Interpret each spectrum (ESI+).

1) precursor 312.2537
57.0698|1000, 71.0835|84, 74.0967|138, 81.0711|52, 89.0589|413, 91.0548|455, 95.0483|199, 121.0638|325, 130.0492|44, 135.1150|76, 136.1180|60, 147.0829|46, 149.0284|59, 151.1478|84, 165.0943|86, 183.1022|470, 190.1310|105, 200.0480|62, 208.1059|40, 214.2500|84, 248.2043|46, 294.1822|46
Ion C18H34NO3+, likely [M+NH4]+ of C18H30O3; structure open. (p = 0.94). Elutes at 983 s.
Ranked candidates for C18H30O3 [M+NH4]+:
NP-40, CC(C)(C)CC(C)(C)c1ccc(OCCOCCO)cc1 (0.52)
2-[2-[2-(2,4,4-trimethylpentan-2-yl)phenoxy]ethoxy]ethanol, CC(C)(C)CC(C)(C)c1ccccc1OCCOCCO (0.04)
other (0.44)
Peaks:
57.0698 C4H9+
71.0835 C5H11+
81.0711 C6H9+
91.0548 C7H7+
95.0483 C6H7O+
121.0638 C8H9O+
135.1150 C10H15+
151.1478 C11H19+
183.1022 C10H15O3+
214.2500 C14H32N+

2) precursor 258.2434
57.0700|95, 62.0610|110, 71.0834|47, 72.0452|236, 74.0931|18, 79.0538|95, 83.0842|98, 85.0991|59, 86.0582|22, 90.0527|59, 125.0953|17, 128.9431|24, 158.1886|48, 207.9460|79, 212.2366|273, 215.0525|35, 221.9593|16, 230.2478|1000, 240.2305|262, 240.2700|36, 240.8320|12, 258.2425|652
Ion C15H32NO2+, likely [M+H]+ of C15H31NO2; structure open. (p = 0.90). Elutes at 990 s.
Ranked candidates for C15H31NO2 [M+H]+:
CCCCCCCCCCCCN(C=O)CCO (in silico) (0.20)
other (0.80)
Peaks:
57.0700 C4H9+
62.0610 C2H8NO+
71.0834 C5H11+
72.0452 C3H6NO+
79.0538 C6H7+
83.0842 C6H11+
85.0991 C6H13+
158.1886 C10H24N+
212.2366 C14H30N+
230.2478 C14H32NO+
240.2305 C15H30NO+
258.2425 C15H32NO2+ precursor

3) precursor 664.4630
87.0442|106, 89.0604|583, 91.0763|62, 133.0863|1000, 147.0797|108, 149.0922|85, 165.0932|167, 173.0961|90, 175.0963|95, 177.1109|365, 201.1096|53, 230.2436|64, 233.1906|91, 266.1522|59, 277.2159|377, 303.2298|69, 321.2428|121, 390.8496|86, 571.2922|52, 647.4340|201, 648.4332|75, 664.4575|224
Ion C34H66NO11+, likely [M+NH4]+ of C34H62O11; structure open. (p = 0.95). Elutes at 998 s.
Ranked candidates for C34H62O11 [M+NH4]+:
Oxtoxynol-10, CC(C)(C)CC(C)(C)c1ccc(OCCOCCOCCOCCOCCOCCOCCOCCOCCOCCO)cc1 (0.48)
CCCCCCCCc1ccc(OCCOCCOCCOCCOCCOCCOCCOCCOCCOCCO)cc1 (0.10)
other (0.42)
Peaks:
87.0442 C4H7O2+
89.0604 C4H9O2+
91.0763 C4H11O2+
133.0863 C6H13O3+
147.0797 C10H11O+
173.0961 C12H13O+
175.0963 C8H15O4+
177.1109 C8H17O4+
201.1096 C10H17O4+
233.1906 C16H25O+
266.1522 C18H20NO+
277.2159 C18H29O2+
303.2298 C20H31O2+
321.2428 C20H33O3+
647.4340 C34H63O11+
648.4332 C33H62NO11+
664.4575 C34H66NO11+ precursor

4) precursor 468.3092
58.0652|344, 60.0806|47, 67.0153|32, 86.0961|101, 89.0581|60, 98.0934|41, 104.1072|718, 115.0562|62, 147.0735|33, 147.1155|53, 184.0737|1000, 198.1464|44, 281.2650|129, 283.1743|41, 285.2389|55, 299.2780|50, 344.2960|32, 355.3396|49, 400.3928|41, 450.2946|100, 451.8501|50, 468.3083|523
LPC 14:0, C22H46NO7P, [M+H]+; lysophosphatidylcholine by its class-specific fragments. Branching and the place of the chain on the backbone are not determined. Elutes at 1003 s.
Peaks:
58.0652 C3H8N+
60.0806 C3H10N+
86.0961 C5H12N+
89.0581 C4H9O2+
104.1072 C5H14NO+
147.1155 C11H15+
198.1464 C11H20NO2+
285.2389 C17H33O3+
450.2946 C22H45NO6P+
468.3083 C22H47NO7P+ precursor

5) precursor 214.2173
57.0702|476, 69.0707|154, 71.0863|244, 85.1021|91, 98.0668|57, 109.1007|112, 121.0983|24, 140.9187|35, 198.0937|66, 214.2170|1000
Ion formula C13H28NO+; adduct and structure open. (p = 1.00). Elutes at 1005 s.
Peaks:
57.0702 C4H9+
69.0707 C5H9+
71.0863 C5H11+
85.1021 C6H13+
109.1007 C8H13+
214.2170 C13H28NO+ precursor

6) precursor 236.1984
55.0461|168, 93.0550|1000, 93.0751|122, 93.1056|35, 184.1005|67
Ion C13H27NNaO+, likely [M+Na]+ of C13H27NO; structure open. Another ion of the same compound would help confirm this. (p = 0.92). Elutes at 1005 s.

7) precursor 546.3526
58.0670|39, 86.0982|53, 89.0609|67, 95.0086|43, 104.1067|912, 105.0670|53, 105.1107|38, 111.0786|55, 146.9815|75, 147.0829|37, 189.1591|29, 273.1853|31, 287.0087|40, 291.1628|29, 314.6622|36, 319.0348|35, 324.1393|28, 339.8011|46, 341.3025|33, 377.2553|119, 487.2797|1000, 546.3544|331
[M+Na]+ of C26H54NO7P. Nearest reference: LPC 18:0; the fit is partial. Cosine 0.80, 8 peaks. Elutes at 1013 s.
Peaks:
104.1067 C5H14NO+
146.9815 C2H5NaO4P+
341.3025 C21H41O3+
487.2797 C23H45NaO7P+
546.3544 C26H54NNaO7P+ precursor

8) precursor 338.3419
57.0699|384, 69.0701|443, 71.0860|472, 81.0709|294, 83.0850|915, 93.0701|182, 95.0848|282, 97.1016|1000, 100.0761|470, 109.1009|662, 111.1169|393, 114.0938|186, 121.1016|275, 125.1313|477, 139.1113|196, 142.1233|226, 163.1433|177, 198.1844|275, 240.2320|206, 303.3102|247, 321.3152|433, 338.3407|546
[M+H]+ of FA 22:1 amide, C22H43NO; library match, given at the level the spectrum supports. Elutes at 1015 s.
Peaks:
57.0699 C4H9+
69.0701 C5H9+
71.0860 C5H11+
81.0709 C6H9+
83.0850 C6H11+
93.0701 C7H9+
95.0848 C7H11+
97.1016 C7H13+
100.0761 C5H10NO+
109.1009 C8H13+
111.1169 C8H15+
121.1016 C9H13+
125.1313 C9H17+
139.1113 C9H15O+
142.1233 C8H16NO+
198.1844 C12H24NO+
240.2320 C15H30NO+
321.3152 C22H41O+
338.3407 C22H44NO+ precursor

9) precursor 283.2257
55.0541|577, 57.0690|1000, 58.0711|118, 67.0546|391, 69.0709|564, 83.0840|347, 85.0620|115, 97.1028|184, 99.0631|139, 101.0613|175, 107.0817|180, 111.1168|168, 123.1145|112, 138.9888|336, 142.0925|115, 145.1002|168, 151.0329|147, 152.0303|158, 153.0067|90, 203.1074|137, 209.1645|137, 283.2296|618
Ion formula C17H31O3+; adduct and structure open. (p = 0.93). Elutes at 1017 s.
Peaks:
55.0541 C4H7+
57.0690 C4H9+
67.0546 C5H7+
69.0709 C5H9+
83.0840 C6H11+
97.1028 C7H13+
101.0613 C5H9O2+
111.1168 C8H15+
145.1002 C11H13+

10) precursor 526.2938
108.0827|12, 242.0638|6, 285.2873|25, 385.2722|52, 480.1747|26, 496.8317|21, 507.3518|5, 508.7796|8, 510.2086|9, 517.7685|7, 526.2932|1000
Lipid: LPE 22:6 (C27H44NO7P, [M+H]+). Elutes at 1020 s.
Peaks:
385.2722 C25H37O3+
526.2932 C27H45NO7P+ precursor

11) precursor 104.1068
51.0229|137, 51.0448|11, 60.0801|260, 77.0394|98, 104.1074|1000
Ion formula C5H14NO+; adduct and structure open. (p = 0.92). Elutes at 1023 s.
Peaks:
60.0801 C3H10N+
104.1074 C5H14NO+ precursor

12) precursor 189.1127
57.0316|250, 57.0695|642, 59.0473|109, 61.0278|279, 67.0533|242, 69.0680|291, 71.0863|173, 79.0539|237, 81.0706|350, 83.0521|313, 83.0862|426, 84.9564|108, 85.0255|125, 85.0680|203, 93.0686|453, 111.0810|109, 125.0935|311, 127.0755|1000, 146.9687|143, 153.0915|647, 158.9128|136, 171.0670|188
Ion formula C9H17O4+; adduct and structure open. (p = 0.99). Elutes at 1026 s.
Peaks:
57.0316 C3H5O+
57.0695 C4H9+
59.0473 C3H7O+
61.0278 C2H5O2+
67.0533 C5H7+
69.0680 C5H9+
71.0863 C5H11+
79.0539 C6H7+
81.0706 C6H9+
83.0862 C6H11+
93.0686 C7H9+
111.0810 C7H11O+
127.0755 C7H11O2+
153.0915 C9H13O2+

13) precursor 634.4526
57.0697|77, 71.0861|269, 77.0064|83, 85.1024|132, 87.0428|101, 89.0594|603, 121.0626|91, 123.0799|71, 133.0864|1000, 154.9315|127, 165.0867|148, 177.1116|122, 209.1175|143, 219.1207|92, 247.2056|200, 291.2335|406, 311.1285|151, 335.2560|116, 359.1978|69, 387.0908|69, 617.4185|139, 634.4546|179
C33H60O10, [M+NH4]+: Nonoxynol-9 or an isomer (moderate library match). CCCCCCCCCc1ccc(OCCOCCOCCOCCOCCOCCOCCOCCOCCO)cc1. Belongs to Benzenoids / Phenol ethers. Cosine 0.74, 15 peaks. Elutes at 1029 s.
Peaks:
57.0697 C4H9+
71.0861 C5H11+
85.1024 C6H13+
87.0428 C4H7O2+
89.0594 C4H9O2+
121.0626 C8H9O+
133.0864 C6H13O3+
177.1116 C8H17O4+
209.1175 C12H17O3+
247.2056 C17H27O+
291.2335 C19H31O2+
335.2560 C21H35O3+
634.4546 C33H64NO10+ precursor

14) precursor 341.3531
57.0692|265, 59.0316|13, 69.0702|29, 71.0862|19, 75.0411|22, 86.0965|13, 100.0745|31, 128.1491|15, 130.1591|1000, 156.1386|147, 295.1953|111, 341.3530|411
Ion C21H45N2O+, likely [M+H]+ of C21H44N2O; structure open. Class: Organic carbonic acids and derivatives. (p = 0.97). Elutes at 1033 s.
Ranked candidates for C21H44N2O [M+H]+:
1,1-dibutyl-3-dodecylurea, CCCCCCCCCCCCNC(=O)N(CCCC)CCCC (0.48)
other (0.52)
Peaks:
57.0692 C4H9+
130.1591 C8H20N+
156.1386 C9H18NO+
341.3530 C21H45N2O+ precursor

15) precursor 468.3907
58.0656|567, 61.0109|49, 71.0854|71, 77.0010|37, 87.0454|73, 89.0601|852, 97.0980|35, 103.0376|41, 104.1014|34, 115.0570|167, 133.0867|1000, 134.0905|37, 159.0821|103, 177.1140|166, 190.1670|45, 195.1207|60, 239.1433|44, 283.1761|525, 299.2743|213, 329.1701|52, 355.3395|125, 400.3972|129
Ion formula C24H54NO7+; adduct and structure open. (p = 0.95). Elutes at 1035 s.
Peaks:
71.0854 C5H11+
87.0454 C4H7O2+
103.0376 C4H7O3+
195.1207 C8H19O5+
283.1761 C12H27O7+

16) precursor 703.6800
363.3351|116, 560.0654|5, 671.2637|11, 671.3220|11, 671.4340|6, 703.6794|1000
Ion C42H88N4NaO2+, likely [2M+Na]+ of C21H44N2O; structure open. Class: Organic carbonic acids and derivatives. Another ion of the same compound would help confirm this. (p = 0.92). Elutes at 1036 s.

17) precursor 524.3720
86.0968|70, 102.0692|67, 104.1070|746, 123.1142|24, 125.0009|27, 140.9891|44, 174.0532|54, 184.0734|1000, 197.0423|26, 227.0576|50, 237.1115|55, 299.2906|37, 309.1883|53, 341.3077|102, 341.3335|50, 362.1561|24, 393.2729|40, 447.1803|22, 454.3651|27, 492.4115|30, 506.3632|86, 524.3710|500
Lipid: LPC 18:0 (C26H54NO7P, [M+H]+). Branching and the place of the chain on the backbone are not determined. Elutes at 1043 s.
Peaks:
86.0968 C5H12N+
104.1070 C5H14NO+
237.1115 C13H17O4+
393.2729 C20H42O5P+
506.3632 C26H53NO6P+
524.3710 C26H55NO7P+ precursor

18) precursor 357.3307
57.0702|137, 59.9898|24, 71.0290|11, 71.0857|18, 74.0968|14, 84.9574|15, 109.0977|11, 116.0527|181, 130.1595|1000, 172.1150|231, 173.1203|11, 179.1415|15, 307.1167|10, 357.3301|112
Ion C21H45N2S+, likely [M+H]+ of C21H44N2S; structure open. Class: Thioureas. (p = 0.96). Elutes at 1046 s.
Ranked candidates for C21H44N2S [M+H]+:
CCCCCCCCCCCCNC(=S)N(CCCC)CCCC (in silico) (0.22)
other (0.78)
Peaks:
57.0702 C4H9+
116.0527 C5H10NS+
130.1595 C8H20N+
172.1150 C9H18NS+
357.3301 C21H45N2S+ precursor

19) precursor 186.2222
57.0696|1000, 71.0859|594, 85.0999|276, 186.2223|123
Ion formula C12H28N+; adduct and structure open. Class: Organonitrogen compounds. (p = 1.00). Elutes at 1049 s.
Peaks:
57.0696 C4H9+
71.0859 C5H11+
85.0999 C6H13+
186.2223 C12H28N+ precursor

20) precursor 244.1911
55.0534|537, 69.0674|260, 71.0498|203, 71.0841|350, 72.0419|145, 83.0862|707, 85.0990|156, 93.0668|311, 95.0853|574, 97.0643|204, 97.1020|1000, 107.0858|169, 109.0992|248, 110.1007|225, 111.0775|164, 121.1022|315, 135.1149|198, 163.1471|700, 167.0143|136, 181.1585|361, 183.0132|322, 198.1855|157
Ion formula C13H26NO3+; adduct and structure open. Class: Fatty Acyls. (p = 0.99). Elutes at 1055 s.
Peaks:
55.0534 C4H7+
71.0498 C4H7O+
71.0841 C5H11+
83.0862 C6H11+
95.0853 C7H11+
97.0643 C6H9O+
97.1020 C7H13+
107.0858 C8H11+
109.0992 C8H13+
121.1022 C9H13+
135.1149 C10H15+
163.1471 C12H19+
181.1585 C12H21O+
198.1855 C12H24NO+

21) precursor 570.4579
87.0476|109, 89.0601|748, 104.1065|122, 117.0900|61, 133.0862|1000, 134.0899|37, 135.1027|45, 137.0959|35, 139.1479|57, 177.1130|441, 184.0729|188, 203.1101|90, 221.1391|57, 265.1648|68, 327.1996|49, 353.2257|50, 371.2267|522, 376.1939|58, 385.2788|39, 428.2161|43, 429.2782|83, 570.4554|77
Ion C29H64NO9+, likely [M+NH4]+ of C29H60O9; structure open. Class: Organooxygen compounds. (p = 0.91). Elutes at 1059 s.
Ranked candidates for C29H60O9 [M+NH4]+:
CCCCCCCCCCCC(C)OCCOCCOCCOCCOCCOCCOCCOCCO (0.26)
CCCCCCCCCCCCCOCCOCCOCCOCCOCCOCCOCCOCCO (0.14)
CCCCCCCCCCC(CC)OCCOCCOCCOCCOCCOCCOCCOCCO (in silico) (0.04)
CCCCCCC(CCCCCC)OCCOCCOCCOCCOCCOCCOCCOCCO (in silico) (0.03)
other (0.53)
Peaks:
89.0601 C4H9O2+
117.0900 C6H13O2+
133.0862 C6H13O3+
135.1027 C6H15O3+
139.1479 C10H19+
177.1130 C8H17O4+
221.1391 C10H21O5+
265.1648 C12H25O6+
327.1996 C14H31O8+
371.2267 C16H35O9+
570.4554 C29H64NO9+ precursor

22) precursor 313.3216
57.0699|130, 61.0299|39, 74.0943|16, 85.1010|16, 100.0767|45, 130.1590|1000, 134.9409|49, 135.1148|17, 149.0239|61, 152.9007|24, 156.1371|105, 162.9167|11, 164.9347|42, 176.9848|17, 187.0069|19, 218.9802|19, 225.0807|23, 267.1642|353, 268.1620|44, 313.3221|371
Ion C19H41N2O+, likely [M+H]+ of C19H40N2O; structure open. Class: Organic carbonic acids and derivatives. (p = 0.93). Elutes at 1066 s.
Ranked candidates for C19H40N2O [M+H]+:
1,1-dibutyl-3-decylurea, CCCCCCCCCCNC(=O)N(CCCC)CCCC (0.28)
other (0.72)
Peaks:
57.0699 C4H9+
100.0767 C5H10NO+
130.1590 C8H20N+
156.1371 C9H18NO+
313.3221 C19H41N2O+ precursor

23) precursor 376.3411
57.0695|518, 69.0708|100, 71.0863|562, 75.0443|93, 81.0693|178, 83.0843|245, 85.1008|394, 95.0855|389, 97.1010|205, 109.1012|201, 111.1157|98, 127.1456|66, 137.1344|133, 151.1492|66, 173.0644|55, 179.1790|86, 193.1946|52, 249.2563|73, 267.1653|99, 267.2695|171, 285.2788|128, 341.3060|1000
Level 3: C21H42O4 | [M+NH4]+ | MG 18:0 or isomer. Compound class: monoacylglycerol. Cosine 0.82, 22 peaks. Elutes at 1069 s.
Peaks:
71.0863 C5H11+
75.0443 C3H7O2+
81.0693 C6H9+
83.0843 C6H11+
85.1008 C6H13+
95.0855 C7H11+
97.1010 C7H13+
109.1012 C8H13+
111.1157 C8H15+
151.1492 C11H19+
179.1790 C13H23+
193.1946 C14H25+
249.2563 C18H33+
267.2695 C18H35O+
285.2788 C18H37O2+
341.3060 C21H41O3+

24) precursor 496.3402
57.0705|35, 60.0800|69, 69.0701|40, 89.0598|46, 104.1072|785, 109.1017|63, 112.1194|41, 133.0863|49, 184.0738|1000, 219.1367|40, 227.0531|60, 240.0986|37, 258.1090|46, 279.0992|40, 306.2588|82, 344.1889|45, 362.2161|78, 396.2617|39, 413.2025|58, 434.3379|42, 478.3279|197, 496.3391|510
[M+H]+ of LPC 16:0, C24H50NO7P (rule-based lipid annotation). Elutes at 1070 s.
Peaks:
60.0800 C3H10N+
69.0701 C5H9+
104.1072 C5H14NO+
109.1017 C8H13+
434.3379 C23H49NO4P+
478.3279 C24H49NO6P+
496.3391 C24H51NO7P+ precursor

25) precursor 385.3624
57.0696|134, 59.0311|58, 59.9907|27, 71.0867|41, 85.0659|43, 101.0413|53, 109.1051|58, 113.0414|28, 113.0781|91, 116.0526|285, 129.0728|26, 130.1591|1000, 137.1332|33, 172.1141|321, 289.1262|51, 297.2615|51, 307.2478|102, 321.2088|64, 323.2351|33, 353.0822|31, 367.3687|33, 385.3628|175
Ion C23H49N2S+, likely [M+H]+ of C23H48N2S; structure open. Class: Thioureas. (p = 0.94). Elutes at 1071 s.
Ranked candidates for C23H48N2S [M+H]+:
CCCCCCCCCCCCCCNC(=S)N(CCCC)CCCC (in silico) (0.22)
other (0.78)
Peaks:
57.0696 C4H9+
71.0867 C5H11+
101.0413 C5H9S+
116.0526 C5H10NS+
130.1591 C8H20N+
172.1141 C9H18NS+
297.2615 C19H37S+
385.3628 C23H49N2S+ precursor

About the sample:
Source: Mus musculus
MS platform: 6545 Q-TOF LC/MS
Material: bronchoalveolar lavage fluid
Health: ARDS model
Treatment: sham (no EV treatment)
Extract: chloroform-methanol-water (1:3:1)
Latitude and longitude as deposited: 40.00 N, 83.02 W
Project: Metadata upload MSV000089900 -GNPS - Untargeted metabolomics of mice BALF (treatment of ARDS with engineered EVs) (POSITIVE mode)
